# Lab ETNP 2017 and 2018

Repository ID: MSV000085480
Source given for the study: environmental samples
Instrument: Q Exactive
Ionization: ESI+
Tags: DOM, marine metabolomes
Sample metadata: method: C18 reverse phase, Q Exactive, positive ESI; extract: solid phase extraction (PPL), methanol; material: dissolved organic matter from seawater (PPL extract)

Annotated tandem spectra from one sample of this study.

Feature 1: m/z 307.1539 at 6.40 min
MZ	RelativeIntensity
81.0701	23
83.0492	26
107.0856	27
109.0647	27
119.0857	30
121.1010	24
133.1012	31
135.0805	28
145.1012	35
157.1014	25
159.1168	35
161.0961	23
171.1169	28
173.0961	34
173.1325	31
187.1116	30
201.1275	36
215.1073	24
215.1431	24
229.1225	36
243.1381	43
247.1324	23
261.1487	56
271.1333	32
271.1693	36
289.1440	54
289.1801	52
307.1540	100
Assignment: Fragments: 289.1440 C17H21O4+, 261.1487 C16H21O3+, 243.1381 C16H19O2+, 229.1225 C15H17O2+. Composition C17H23O5+; not identified further.

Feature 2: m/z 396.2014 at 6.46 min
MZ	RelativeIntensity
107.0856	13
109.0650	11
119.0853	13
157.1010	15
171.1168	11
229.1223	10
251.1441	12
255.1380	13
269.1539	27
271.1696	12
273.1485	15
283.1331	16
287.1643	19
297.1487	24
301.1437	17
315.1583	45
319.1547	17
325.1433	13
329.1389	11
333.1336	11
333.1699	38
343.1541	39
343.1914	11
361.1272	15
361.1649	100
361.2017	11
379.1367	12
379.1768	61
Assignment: Ion C20H30NO7+, likely [M+NH4]+ of C20H26O7; structure open.

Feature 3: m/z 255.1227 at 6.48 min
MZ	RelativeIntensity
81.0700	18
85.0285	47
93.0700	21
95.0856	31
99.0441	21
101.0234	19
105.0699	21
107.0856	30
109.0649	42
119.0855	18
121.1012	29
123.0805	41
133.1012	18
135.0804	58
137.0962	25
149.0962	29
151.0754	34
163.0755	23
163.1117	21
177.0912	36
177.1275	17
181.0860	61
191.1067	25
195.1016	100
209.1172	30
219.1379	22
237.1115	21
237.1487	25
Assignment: Composition C13H19O5+; not identified further.

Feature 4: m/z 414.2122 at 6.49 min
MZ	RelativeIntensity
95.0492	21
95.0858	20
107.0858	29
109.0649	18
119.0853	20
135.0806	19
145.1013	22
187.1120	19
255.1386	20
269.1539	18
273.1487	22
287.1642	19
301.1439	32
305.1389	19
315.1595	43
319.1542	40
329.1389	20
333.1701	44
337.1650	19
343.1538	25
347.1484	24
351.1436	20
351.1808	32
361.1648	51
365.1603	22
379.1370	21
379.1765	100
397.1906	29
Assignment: Ion C20H32NO8+, likely [M+NH4]+ of C20H28O8; structure open.

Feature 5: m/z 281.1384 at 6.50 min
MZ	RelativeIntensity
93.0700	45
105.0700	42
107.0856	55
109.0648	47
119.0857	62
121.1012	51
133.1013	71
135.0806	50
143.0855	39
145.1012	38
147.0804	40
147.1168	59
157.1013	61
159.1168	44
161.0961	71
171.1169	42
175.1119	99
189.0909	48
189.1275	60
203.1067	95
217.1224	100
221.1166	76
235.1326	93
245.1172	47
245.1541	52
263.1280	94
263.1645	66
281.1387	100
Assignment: Ion C15H21O5+, likely [M+H]+ of C15H20O5; structure open.

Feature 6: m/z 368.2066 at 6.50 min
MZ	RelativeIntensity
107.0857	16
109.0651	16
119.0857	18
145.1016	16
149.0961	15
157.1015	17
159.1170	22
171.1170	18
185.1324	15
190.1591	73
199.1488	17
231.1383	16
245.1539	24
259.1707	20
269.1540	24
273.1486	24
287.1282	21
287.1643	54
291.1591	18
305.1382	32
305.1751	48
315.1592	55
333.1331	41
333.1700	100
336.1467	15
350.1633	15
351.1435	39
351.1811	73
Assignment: Peaks explained: 351.1811 C19H27O6+, 333.1700 C19H25O5+, 315.1592 C19H23O4+, 190.1591 C13H20N+. Composition C19H30NO6+; not identified further.

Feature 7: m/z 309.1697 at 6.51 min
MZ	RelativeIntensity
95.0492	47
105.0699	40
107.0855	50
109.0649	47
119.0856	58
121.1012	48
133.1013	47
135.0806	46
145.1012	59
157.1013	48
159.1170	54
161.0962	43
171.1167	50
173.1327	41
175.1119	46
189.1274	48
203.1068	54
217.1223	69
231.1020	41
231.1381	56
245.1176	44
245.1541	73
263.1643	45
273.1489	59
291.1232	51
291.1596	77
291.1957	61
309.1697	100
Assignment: Composition C17H25O5+; not identified further.

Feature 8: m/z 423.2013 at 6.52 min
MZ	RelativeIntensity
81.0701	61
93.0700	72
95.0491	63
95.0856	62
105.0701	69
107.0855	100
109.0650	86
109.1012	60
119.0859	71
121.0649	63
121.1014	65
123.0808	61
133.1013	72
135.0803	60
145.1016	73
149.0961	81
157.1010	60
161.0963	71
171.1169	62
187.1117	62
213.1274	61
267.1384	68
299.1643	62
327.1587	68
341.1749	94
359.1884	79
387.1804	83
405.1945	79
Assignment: Best ion formula, uncertain: C22H31O8+.

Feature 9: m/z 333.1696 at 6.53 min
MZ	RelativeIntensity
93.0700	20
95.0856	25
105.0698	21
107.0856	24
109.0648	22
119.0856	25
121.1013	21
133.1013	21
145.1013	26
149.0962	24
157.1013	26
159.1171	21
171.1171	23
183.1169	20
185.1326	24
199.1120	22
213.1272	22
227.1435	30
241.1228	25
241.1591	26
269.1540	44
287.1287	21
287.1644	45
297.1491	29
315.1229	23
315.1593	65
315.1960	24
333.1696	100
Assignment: Composition C19H25O5+; not identified further.

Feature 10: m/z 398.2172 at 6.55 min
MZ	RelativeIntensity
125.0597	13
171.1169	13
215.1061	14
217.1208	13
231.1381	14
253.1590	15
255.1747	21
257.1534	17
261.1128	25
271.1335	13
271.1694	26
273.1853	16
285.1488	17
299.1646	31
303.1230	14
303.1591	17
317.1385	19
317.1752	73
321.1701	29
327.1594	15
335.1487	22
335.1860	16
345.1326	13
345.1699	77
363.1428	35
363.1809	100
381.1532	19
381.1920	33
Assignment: Ion C20H32NO7+, likely [M+NH4]+ of C20H28O7; structure open.

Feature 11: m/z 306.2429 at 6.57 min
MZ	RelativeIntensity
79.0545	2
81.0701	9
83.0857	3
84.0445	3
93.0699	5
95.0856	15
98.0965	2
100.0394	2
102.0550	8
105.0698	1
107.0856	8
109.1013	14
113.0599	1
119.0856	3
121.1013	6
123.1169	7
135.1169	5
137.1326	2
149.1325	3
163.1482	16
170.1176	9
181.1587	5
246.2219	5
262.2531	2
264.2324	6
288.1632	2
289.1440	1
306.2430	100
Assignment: Composition C19H32NO2+; not identified further.

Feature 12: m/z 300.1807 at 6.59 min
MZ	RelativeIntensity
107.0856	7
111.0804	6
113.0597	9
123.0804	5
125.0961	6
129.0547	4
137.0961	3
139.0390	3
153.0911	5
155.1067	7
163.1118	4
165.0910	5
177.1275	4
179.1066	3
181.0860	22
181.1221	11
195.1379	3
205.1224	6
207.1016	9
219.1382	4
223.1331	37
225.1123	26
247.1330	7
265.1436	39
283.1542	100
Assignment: Ion C15H26NO5+, likely [M+NH4]+ of C15H22O5; structure open.

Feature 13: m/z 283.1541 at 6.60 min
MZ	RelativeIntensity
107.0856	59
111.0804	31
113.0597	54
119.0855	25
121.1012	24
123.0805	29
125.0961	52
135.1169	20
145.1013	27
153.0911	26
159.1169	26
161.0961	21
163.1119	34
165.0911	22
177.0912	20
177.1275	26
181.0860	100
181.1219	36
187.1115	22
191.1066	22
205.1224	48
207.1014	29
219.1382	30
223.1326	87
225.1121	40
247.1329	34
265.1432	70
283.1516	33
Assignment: Composition C15H23O5+; not identified further. May be an in-source fragment of 12.

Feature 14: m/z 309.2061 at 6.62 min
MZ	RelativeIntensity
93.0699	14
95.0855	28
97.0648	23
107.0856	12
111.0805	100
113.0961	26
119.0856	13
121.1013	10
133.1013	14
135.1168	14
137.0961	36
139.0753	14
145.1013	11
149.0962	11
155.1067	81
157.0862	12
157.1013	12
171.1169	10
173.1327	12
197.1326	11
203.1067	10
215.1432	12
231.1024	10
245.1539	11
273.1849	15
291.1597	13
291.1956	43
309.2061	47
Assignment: Composition C18H29O4+; not identified further.

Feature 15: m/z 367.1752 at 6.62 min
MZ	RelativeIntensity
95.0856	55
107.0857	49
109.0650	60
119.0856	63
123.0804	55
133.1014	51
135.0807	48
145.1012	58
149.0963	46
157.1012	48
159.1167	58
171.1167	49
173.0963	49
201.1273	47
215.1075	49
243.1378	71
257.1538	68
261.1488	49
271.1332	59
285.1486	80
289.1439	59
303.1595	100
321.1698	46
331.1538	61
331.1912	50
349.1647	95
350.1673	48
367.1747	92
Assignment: Composition C19H27O7+; not identified further.

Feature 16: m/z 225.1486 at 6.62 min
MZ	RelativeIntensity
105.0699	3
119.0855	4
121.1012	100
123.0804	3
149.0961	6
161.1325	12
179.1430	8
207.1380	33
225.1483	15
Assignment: Ion C13H21O3+, likely [M+H]+ of C13H20O3; structure open.

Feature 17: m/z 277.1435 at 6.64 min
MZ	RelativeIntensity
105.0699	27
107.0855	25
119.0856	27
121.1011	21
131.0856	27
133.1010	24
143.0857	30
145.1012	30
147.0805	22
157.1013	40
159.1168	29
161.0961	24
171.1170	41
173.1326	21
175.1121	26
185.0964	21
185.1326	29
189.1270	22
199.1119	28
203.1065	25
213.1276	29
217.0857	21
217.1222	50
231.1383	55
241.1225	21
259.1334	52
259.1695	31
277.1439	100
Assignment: Fragment formulas: 259.1334 C16H19O3+, 231.1383 C15H19O2+, 217.1222 C14H17O2+, 171.1170 C13H15+. Level 3: related to the [M+H]+ ion of a known compound, CC(C(=O)O)=C1CCC2(C)CCC(=O)C(C)C2C1=O, with +C (+12.0000 Da). (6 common, 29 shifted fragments) Formula C16H20O4, [M+H]+. The scaffold is a hypothesis.

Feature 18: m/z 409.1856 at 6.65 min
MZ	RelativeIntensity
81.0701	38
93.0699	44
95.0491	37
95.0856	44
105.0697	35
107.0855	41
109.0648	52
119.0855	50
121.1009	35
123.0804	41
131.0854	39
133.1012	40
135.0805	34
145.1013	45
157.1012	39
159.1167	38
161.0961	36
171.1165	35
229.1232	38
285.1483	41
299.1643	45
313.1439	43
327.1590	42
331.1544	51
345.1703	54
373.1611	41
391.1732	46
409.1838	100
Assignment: Fragment formulas: 345.1703 C20H25O5+, 331.1544 C19H23O5+, 109.0648 C7H9O+. Ion C21H29O8+, likely [M+H]+ of C21H28O8; structure open. Class: Prenol lipids.

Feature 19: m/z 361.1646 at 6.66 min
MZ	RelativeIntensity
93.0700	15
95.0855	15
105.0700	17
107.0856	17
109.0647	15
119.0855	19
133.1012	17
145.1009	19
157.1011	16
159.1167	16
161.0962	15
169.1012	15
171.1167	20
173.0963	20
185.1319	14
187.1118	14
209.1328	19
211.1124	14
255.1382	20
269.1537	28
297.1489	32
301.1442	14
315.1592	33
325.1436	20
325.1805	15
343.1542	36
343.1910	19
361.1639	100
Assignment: Composition C20H25O6+; not identified further.

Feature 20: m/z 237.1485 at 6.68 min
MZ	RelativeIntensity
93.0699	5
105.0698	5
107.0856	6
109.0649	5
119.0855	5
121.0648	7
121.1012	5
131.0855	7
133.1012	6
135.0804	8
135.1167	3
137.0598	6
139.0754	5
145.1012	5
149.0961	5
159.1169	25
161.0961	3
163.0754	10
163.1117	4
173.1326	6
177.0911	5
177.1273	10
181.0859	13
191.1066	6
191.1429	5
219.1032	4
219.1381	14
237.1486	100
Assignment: Ion C14H21O3+, likely [M+H]+ of C14H20O3; structure open.
